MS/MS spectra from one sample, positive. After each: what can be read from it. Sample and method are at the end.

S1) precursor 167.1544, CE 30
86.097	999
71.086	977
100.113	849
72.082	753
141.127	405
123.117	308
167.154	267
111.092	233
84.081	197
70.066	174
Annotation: Ion formula C10H19N2+; adduct and structure open. RT 8.5 min.
Annotated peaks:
70.066 C4H8N+
71.086 C5H11+
72.082 C4H10N+
84.081 C5H10N+
86.097 C5H12N+
100.113 C6H14N+
111.092 C6H11N2+
123.117 C9H15+
167.154 C10H19N2+ (precursor)

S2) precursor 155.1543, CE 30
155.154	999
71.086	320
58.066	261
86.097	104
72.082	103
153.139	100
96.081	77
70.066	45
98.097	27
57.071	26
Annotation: Ion formula C9H19N2+; adduct and structure open. RT 8.5 min.
Annotated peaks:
57.071 C4H9+
58.066 C3H8N+
70.066 C4H8N+
71.086 C5H11+
72.082 C4H10N+
86.097 C5H12N+
96.081 C6H10N+
98.097 C6H12N+
155.154 C9H19N2+ (precursor)

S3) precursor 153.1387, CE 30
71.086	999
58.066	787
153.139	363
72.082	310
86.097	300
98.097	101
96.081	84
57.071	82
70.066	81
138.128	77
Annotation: Ion formula C9H17N2+; adduct and structure open. RT 8.6 min.
Annotated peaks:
57.071 C4H9+
58.066 C3H8N+
70.066 C4H8N+
71.086 C5H11+
72.082 C4H10N+
86.097 C5H12N+
96.081 C6H10N+
98.097 C6H12N+
153.139 C9H17N2+ (precursor)

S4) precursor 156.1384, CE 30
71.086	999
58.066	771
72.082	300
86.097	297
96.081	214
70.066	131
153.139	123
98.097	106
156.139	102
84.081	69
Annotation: Ion C9H18NO+, likely [M+H]+ of C9H17NO; structure open. RT 8.6 min.
Annotated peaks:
58.066 C3H8N+
70.066 C4H8N+
71.086 C5H11+
72.082 C4H10N+
84.081 C5H10N+
86.097 C5H12N+
96.081 C6H10N+
98.097 C6H12N+
156.139 C9H18NO+ (precursor)

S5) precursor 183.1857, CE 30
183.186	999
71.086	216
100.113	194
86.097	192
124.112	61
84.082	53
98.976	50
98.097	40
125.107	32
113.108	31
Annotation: Ion formula C11H23N2+; adduct and structure open. RT 8.6 min.
Annotated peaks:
71.086 C5H11+
84.082 C5H10N+
86.097 C5H12N+
98.097 C6H12N+
100.113 C6H14N+
113.108 C6H13N2+
124.112 C8H14N+
125.107 C7H13N2+
183.186 C11H23N2+ (precursor)

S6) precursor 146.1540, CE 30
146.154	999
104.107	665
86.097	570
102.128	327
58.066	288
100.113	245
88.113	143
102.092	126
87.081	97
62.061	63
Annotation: Ion formula C8H20NO+; adduct and structure open. Likely class: Organonitrogen compounds. RT 8.6 min.
Annotated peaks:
58.066 C3H8N+
62.061 C2H8NO+
86.097 C5H12N+
87.081 C5H11O+
88.113 C5H14N+
100.113 C6H14N+
102.092 C5H12NO+
102.128 C6H16N+
104.107 C5H14NO+
146.154 C8H20NO+ (precursor)

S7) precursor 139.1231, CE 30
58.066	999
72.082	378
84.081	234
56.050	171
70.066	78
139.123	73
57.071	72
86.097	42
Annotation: Ion formula C8H15N2+; adduct and structure open. RT 8.7 min.
Annotated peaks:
56.050 C3H6N+
57.071 C4H9+
58.066 C3H8N+
70.066 C4H8N+
72.082 C4H10N+
84.081 C5H10N+
86.097 C5H12N+
139.123 C8H15N2+ (precursor)

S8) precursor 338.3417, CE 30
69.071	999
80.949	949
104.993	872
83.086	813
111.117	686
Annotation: Ion formula C22H44NO+; adduct and structure open. RT 8.7 min.
Annotated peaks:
69.071 C5H9+
83.086 C6H11+
111.117 C8H15+

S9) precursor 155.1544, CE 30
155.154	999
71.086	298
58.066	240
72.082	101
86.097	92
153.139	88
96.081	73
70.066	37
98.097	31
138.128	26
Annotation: Ion formula C9H19N2+; adduct and structure open. RT 8.7 min.
Annotated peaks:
58.066 C3H8N+
70.066 C4H8N+
71.086 C5H11+
72.082 C4H10N+
86.097 C5H12N+
96.081 C6H10N+
98.097 C6H12N+
138.128 C9H16N+
155.154 C9H19N2+ (precursor)

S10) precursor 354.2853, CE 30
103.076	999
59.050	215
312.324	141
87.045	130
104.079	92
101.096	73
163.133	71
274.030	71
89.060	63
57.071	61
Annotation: Ion C17H40NO6+, likely [M+NH4]+ of C17H36O6; structure open. Likely class: Organooxygen compounds. RT 8.8 min.
Chance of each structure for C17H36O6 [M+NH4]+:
0.40 CCCCOCCOCCOCOCCOCCOCCCC
0.60 none of these
Annotated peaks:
57.071 C4H9+
59.050 C3H7O+
87.045 C4H7O2+
89.060 C4H9O2+
101.096 C6H13O+
103.076 C5H11O2+
163.133 C8H19O3+

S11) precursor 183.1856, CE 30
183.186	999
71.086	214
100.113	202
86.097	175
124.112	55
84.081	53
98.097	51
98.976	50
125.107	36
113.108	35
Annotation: Ion formula C11H23N2+; adduct and structure open. RT 8.8 min.
Annotated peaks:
71.086 C5H11+
84.081 C5H10N+
86.097 C5H12N+
98.097 C6H12N+
100.113 C6H14N+
113.108 C6H13N2+
124.112 C8H14N+
125.107 C7H13N2+
183.186 C11H23N2+ (precursor)

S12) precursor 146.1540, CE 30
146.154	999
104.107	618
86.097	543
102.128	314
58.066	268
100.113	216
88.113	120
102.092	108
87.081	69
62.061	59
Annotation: Ion formula C8H20NO+; adduct and structure open. Likely class: Organonitrogen compounds. RT 8.8 min.
Annotated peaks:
58.066 C3H8N+
62.061 C2H8NO+
86.097 C5H12N+
87.081 C5H11O+
88.113 C5H14N+
100.113 C6H14N+
102.092 C5H12NO+
102.128 C6H16N+
104.107 C5H14NO+
146.154 C8H20NO+ (precursor)

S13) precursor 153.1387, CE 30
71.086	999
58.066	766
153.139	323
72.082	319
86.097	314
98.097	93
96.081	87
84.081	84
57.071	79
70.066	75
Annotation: Ion formula C9H17N2+; adduct and structure open. RT 8.9 min.
Annotated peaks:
57.071 C4H9+
58.066 C3H8N+
70.066 C4H8N+
71.086 C5H11+
72.082 C4H10N+
84.081 C5H10N+
86.097 C5H12N+
96.081 C6H10N+
98.097 C6H12N+
153.139 C9H17N2+ (precursor)

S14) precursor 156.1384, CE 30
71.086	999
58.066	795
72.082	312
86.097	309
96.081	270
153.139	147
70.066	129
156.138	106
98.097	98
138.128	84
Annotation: Ion C9H18NO+, likely [M+H]+ of C9H17NO; structure open. RT 8.9 min.
Annotated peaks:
58.066 C3H8N+
70.066 C4H8N+
71.086 C5H11+
72.082 C4H10N+
86.097 C5H12N+
96.081 C6H10N+
98.097 C6H12N+
138.128 C9H16N+
156.138 C9H18NO+ (precursor)

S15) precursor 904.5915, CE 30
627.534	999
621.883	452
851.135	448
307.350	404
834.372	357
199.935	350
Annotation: Fragments are those of a phosphatidylinositol. Mass fits PI 38:4, C47H83O13P, as [M+NH4]+. RT 8.9 min.

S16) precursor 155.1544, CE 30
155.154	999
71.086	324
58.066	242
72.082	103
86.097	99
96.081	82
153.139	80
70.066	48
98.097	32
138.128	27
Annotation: Ion formula C9H19N2+; adduct and structure open. RT 8.9 min.
Annotated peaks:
58.066 C3H8N+
70.066 C4H8N+
71.086 C5H11+
72.082 C4H10N+
86.097 C5H12N+
96.081 C6H10N+
98.097 C6H12N+
138.128 C9H16N+
155.154 C9H19N2+ (precursor)

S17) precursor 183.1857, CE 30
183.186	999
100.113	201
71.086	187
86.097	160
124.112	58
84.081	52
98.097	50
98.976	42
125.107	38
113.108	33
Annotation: Ion formula C11H23N2+; adduct and structure open. RT 9.0 min.
Annotated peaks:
71.086 C5H11+
84.081 C5H10N+
86.097 C5H12N+
98.097 C6H12N+
100.113 C6H14N+
113.108 C6H13N2+
124.112 C8H14N+
125.107 C7H13N2+
183.186 C11H23N2+ (precursor)

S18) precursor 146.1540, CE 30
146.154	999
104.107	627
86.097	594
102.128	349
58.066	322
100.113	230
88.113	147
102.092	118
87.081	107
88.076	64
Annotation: Ion formula C8H20NO+; adduct and structure open. Likely class: Organonitrogen compounds. RT 9.0 min.
Annotated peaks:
58.066 C3H8N+
86.097 C5H12N+
87.081 C5H11O+
88.076 C4H10NO+
88.113 C5H14N+
100.113 C6H14N+
102.092 C5H12NO+
102.128 C6H16N+
104.107 C5H14NO+
146.154 C8H20NO+ (precursor)

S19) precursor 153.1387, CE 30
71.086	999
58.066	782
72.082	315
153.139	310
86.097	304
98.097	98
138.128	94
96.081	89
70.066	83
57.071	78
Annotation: Ion formula C9H17N2+; adduct and structure open. RT 9.1 min.
Annotated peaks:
57.071 C4H9+
58.066 C3H8N+
70.066 C4H8N+
71.086 C5H11+
72.082 C4H10N+
86.097 C5H12N+
96.081 C6H10N+
98.097 C6H12N+
153.139 C9H17N2+ (precursor)

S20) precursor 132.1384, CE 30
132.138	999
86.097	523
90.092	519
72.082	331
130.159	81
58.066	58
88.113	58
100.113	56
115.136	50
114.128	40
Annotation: Ion formula C7H18NO+; adduct and structure open. Likely class: Organonitrogen compounds. RT 9.1 min.
Annotated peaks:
58.066 C3H8N+
72.082 C4H10N+
86.097 C5H12N+
88.113 C5H14N+
90.092 C4H12NO+
100.113 C6H14N+
114.128 C7H16N+
132.138 C7H18NO+ (precursor)

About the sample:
Species: Homo sapiens
Mass spectrometer: Thermo Q Exactive Orbitrap
Study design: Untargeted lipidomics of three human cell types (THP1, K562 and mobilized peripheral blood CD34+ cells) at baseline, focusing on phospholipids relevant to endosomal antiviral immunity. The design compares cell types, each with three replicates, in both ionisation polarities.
Sample: strain: mobilized peripheral blood CD34+ cells; material: cultured cells; chromatography: Reversed phase; ACQUITY UPLC HSS T3 (150 x 2.1mm,1.8um); group: mPB-CD34+
Title: IFN-inducible phospholipid levels govern endosomal antiviral immunity
Accession: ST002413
